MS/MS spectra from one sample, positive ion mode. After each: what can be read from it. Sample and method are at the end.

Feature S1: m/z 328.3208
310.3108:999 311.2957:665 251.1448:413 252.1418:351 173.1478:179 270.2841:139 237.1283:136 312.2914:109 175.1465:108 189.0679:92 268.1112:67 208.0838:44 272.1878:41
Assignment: The ion is C20H42NO2+. (p = 1.00). It comes off at 492 s.

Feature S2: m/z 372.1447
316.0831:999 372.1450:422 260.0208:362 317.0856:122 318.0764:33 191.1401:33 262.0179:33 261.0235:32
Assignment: Main product ions: 316.0831 C17H18NOS2+, 260.0208 C13H10NOS2+. C21H26NOS2+; most likely C21H25NOS2 as [M+H]+. No structure assigned. Likely class: Benzothiazoles. (p = 0.93). It comes off at 496 s.
Structure candidates for C21H25NOS2 [M+H]+, most likely first: CC(C)(C)c1cc(Sc2nc3ccccc3s2)cc(C(C)(C)C)c1O (in silico): 0.19; CC(C)(C)c1cc(Sc2nc3ccccc3s2)c(O)c(C(C)(C)C)c1 (in silico): 0.04; not listed: 0.77

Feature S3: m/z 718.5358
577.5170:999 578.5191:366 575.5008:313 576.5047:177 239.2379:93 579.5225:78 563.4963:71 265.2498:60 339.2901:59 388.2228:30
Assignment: PE 34:1, C39H76NO8P, [M+H]+; phosphatidylethanolamine by its class-specific fragments. It comes off at 521 s.

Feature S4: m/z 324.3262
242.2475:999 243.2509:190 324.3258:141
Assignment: C21H42NO+; most likely C21H41NO as [M+H]+. No structure assigned. (p = 0.96). It comes off at 523 s.
Structure candidates for C21H41NO [M+H]+, most likely first: CCCCCCCCCCCCCCC(=O)NC1CCCCC1 (in silico): 0.10; not listed: 0.90

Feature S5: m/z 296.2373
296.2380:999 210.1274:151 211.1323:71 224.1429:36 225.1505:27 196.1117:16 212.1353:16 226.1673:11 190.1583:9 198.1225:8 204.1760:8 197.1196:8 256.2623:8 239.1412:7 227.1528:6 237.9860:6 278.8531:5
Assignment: The ion is C21H30N+. (p = 0.99). It comes off at 523 s.

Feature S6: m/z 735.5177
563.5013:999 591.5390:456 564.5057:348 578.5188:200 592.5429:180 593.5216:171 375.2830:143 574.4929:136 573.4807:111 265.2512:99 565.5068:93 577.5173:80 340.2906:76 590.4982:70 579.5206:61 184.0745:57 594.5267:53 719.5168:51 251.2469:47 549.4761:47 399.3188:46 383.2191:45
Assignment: Fragment formulas: 577.5173 C37H69O4+, 563.5013 C36H67O4+, 383.2191 C17H36O7P+, 265.2512 C18H33O+. Ion formula probably C39H76O10P+. It comes off at 532 s.

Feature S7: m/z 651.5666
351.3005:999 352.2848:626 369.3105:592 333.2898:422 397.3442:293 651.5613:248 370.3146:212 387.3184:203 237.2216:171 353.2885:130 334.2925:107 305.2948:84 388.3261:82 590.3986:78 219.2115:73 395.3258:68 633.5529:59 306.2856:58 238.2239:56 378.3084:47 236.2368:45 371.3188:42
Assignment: C39H75N2O5+; most likely C39H74N2O5 as [M+H]+. No structure assigned. Likely class: Carboxylic acids and derivatives. (p = 0.98). It comes off at 537 s.
Structure candidates for C39H74N2O5 [M+H]+, most likely first: CCCCCCCCC=CCCCCCCCC(=O)OC(CCCCCCCCCCCCC)CC(=O)NC(CCCN)C(=O)O (in silico): 0.08; CCCCCCCCC=CCCCCCCCC(=O)OC(CCCCCCCC)CCCCCCC(=O)NC(CCCN)C(=O)O: 0.07; not listed: 0.85

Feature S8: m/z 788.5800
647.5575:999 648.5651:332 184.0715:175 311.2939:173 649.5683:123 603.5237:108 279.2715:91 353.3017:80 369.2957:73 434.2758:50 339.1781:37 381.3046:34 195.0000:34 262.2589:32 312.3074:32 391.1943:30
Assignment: The ion is C43H83NO9P+. Likely class: Glycerophospholipids. (p = 0.91). It comes off at 539 s.

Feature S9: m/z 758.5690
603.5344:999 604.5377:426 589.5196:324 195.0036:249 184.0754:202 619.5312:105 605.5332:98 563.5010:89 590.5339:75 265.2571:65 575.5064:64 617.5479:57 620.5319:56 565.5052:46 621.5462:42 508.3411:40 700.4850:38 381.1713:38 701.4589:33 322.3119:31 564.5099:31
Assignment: The ion is C42H81NO8P+. Likely class: Glycerophospholipids. (p = 0.99). It comes off at 545 s.

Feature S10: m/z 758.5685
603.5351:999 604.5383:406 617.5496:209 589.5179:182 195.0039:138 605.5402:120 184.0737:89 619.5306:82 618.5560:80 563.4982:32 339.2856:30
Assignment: Assigned ions: 617.5496 C40H73O4+, 603.5351 C39H71O4+, 589.5179 C38H69O4+. The ion is C42H81NO8P+. Likely class: Glycerophospholipids. (p = 0.99). It comes off at 551 s.

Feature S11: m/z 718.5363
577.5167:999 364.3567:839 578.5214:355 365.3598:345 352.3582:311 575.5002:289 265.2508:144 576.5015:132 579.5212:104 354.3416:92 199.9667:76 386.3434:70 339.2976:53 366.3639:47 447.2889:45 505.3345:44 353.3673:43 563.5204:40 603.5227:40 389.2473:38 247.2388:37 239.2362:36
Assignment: [M+H]+ of PE 34:1, C39H76NO8P (rule-based lipid annotation). Sum composition; the individual chains are not resolved. It comes off at 554 s.

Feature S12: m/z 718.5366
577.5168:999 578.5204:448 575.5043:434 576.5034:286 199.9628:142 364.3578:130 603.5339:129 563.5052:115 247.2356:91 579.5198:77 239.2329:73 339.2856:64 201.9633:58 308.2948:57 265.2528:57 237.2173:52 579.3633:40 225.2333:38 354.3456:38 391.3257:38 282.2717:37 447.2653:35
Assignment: Fragments are those of a phosphatidylethanolamine. Mass fits PE 34:1, C39H76NO8P, as [M+H]+. It comes off at 557 s.

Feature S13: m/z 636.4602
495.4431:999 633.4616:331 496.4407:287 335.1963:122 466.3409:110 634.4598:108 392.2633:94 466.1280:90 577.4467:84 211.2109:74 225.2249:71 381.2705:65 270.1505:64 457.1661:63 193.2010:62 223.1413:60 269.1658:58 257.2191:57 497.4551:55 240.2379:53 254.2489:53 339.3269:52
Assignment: Assigned ions: 497.4551 C31H61O4+, 339.3269 C22H43O2+, 335.1963 C16H32O5P+. Fragments are those of a phosphatidylethanolamine. Mass fits PE 28:0, C33H66NO8P, as [M+H]+. It comes off at 574 s.

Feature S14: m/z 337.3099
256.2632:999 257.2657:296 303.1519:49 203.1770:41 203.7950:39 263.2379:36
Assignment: Unassigned. It comes off at 589 s.

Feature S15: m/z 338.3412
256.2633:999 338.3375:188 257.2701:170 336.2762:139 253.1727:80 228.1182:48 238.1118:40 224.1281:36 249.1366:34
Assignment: The ion is C22H44NO+. (p = 0.96). It comes off at 597 s.
Structure candidates for C22H43NO [M+H]+, most likely first: N-cyclohexylhexadecanamide, CCCCCCCCCCCCCCCC(=O)NC1CCCCC1: 0.18; not listed: 0.82

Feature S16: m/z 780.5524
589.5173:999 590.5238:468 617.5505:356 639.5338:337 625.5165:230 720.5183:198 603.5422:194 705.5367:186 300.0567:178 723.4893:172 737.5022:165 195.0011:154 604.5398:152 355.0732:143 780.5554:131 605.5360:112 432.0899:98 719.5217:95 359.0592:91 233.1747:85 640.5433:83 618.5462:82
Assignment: phosphatidylethanolamine; PE 39:5; C44H78NO8P; [M+H]+. Sum composition; the individual chains are not resolved. It comes off at 608 s.

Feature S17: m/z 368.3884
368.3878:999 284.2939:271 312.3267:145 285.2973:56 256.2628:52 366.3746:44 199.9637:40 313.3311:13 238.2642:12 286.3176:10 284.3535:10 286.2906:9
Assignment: C24H50NO+; most likely C24H49NO as [M+H]+. No structure assigned. (p = 0.91). It comes off at 617 s.
Structure candidates for C24H49NO [M+H]+, most likely first: N-hexyloctadecanamide, CCCCCCCCCCCCCCCCCC(=O)NCCCCCC: 0.07; not listed: 0.93

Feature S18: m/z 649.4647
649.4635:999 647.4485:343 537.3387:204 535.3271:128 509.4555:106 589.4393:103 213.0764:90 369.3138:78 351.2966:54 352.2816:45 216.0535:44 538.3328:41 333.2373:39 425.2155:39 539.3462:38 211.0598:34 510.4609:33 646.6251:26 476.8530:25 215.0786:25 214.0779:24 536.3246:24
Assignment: Unassigned. It comes off at 619 s.

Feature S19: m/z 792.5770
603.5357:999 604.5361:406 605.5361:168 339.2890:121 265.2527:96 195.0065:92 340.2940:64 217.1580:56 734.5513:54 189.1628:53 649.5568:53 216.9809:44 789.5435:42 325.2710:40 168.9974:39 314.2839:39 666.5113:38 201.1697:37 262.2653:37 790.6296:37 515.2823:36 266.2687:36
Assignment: Assigned ions: 605.5361 C35H73O7+, 603.5357 C39H71O4+, 339.2890 C21H39O3+, 265.2527 C18H33O+. PG 36:2, C42H79O10P, [M+NH4]+; phosphatidylglycerol (or its isomer BMP) by its class-specific fragments. It comes off at 623 s.

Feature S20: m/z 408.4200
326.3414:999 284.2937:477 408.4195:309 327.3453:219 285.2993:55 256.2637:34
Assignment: Fragment formulas: 326.3414 C21H44NO+, 284.2937 C18H38NO+. C27H54NO+; most likely C27H53NO as [M+H]+. No structure assigned. Likely class: Fatty Acyls. (p = 0.96). It comes off at 630 s.

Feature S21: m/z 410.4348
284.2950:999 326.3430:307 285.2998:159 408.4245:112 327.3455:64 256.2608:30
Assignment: C27H56NO+; most likely C27H55NO as [M+H]+. No structure assigned. Likely class: Fatty Acyls. (p = 0.97). It comes off at 631 s.
Structure candidates for C27H55NO [M+H]+, most likely first: N-nonyloctadecanamide, CCCCCCCCCCCCCCCCCC(=O)NCCCCCCCCC: 0.13; N-(7-methyloctyl)octadecanamide, CCCCCCCCCCCCCCCCCC(=O)NCCCCCCC(C)C: 0.04; not listed: 0.83

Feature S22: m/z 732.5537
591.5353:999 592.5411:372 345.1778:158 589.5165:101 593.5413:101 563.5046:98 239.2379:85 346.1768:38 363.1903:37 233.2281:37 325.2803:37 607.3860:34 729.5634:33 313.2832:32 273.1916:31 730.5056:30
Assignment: Fragments: 591.5353 C38H71O4+, 589.5165 C38H69O4+. phosphatidylethanolamine; PE 35:1; C40H78NO8P; [M+H]+. It comes off at 632 s.

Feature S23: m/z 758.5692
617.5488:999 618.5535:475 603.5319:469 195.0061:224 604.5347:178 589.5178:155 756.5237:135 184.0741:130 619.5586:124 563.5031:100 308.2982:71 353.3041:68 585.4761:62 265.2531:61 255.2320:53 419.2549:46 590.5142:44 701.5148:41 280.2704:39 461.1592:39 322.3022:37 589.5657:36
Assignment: Assigned ions: 617.5488 C40H73O4+, 603.5319 C39H71O4+, 589.5178 C38H69O4+, 195.0061 C5H8O6P+. The ion is C42H81NO8P+. Likely class: Glycerophospholipids. (p = 0.97). It comes off at 633 s.

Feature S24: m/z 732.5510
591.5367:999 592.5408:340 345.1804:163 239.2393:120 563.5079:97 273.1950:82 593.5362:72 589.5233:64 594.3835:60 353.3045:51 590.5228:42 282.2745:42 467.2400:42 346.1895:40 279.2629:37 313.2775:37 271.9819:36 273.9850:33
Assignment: Fragments are those of a phosphatidylethanolamine. Mass fits PE 35:1, C40H78NO8P, as [M+H]+. It comes off at 633 s.

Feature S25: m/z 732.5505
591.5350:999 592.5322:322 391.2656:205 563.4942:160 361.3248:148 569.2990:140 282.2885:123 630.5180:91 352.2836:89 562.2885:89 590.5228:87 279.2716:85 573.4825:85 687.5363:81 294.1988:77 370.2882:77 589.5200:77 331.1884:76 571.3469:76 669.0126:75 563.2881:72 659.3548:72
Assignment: Level 3: PE 35:1 | C40H78NO8P | [M+H]+. Sum composition; the individual chains are not resolved. It comes off at 648 s.

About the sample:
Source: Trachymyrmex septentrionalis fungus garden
Instrument: maXis
Method: C18 reversed phase, ESI, maXis Q-TOF
Material: fungus garden
Extract: dichloromethane/methanol
Project: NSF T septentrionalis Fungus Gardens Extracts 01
